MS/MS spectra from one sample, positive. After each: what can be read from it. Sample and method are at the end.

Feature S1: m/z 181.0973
121.0757 (211) C7H9N2+
122.0829 (299)
123.0871 (87)
125.0703 (591) C6H9N2O+
126.0722 (76)
135.0907 (999) C8H11N2+
136.0983 (375)
148.0629 (84)
153.1019 (103) C8H13N2O+
181.0972 (719) C9H13N2O2+ precursor
Best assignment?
Best ion formula, uncertain: C9H13N2O2+. Eluted at 174 s.

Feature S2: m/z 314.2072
86.0963 (112) C5H12N+
98.0963 (272) C6H12N+
102.0536 (126) C4H8NO2+
112.1111 (375) C7H14N+
141.1367 (142)
155.1174 (999) C8H15N2O+
169.1327 (213) C9H17N2O+
173.1277 (110) C8H17N2O2+
197.1276 (122) C10H17N2O2+
201.1226 (614) C9H17N2O3+
Identity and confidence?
Ion formula C15H28N3O4+; adduct and structure open. Likely class: Carboxylic acids and derivatives. Eluted at 179 s.

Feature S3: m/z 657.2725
157.0967 (171) C7H13N2O2+
167.0812 (45) C8H11N2O2+
185.0919 (265) C8H13N2O3+
217.1173 (44)
235.0923 (248)
298.1389 (40)
314.1342 (117)
314.1713 (58) C14H24N3O5+
332.1449 (999)
333.1483 (148)
What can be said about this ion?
Ion formula C27H41N6O13+; adduct and structure open. Likely class: Peptidomimetics. Eluted at 176 s.

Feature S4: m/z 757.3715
157.0973 (837) C7H13N2O2+
185.0919 (690) C8H13N2O3+
227.1018 (302)
282.1436 (155)
411.1869 (619)
496.2747 (198)
524.2705 (543)
573.2868 (238)
670.3392 (242) C29H48N7O11+
757.3721 (999) C32H53N8O13+ precursor
Which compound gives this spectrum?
C32H53N8O13+; most likely C32H52N8O13 as [M+H]+. No structure assigned. Eluted at 179 s.

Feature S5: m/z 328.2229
86.0956 (63) C5H12N+
130.0504 (54) C5H8NO3+
183.1490 (127) C10H19N2O+
197.1291 (50) C10H17N2O2+
215.1378 (82) C10H19N2O3+
229.1545 (999) C11H21N2O3+
230.1574 (153)
Which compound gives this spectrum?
C16H30N3O4+; most likely C16H29N3O4 as [M+H]+. No structure assigned. Likely class: Carboxylic acids and derivatives. Eluted at 175 s.
Candidates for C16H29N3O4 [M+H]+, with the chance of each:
  Diprotin B, CC(C)CC(NC(=O)C1CCCN1C(=O)C(N)C(C)C)C(=O)O, p=50%
  CCC(C)C(NC(=O)C1CCCN1C(=O)C(N)C(C)C)C(=O)O, p=31%
  something else, p=19%

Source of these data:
Source given for the study: environmental samples
MS platform: maXis
Preparation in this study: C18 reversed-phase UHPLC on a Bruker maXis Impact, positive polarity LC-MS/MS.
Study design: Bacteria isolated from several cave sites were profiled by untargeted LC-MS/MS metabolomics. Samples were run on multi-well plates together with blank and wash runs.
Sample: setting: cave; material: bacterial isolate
Dataset: Cave Bacteria Metabolic Profiling
Tags: Cave Bacteria
Accession: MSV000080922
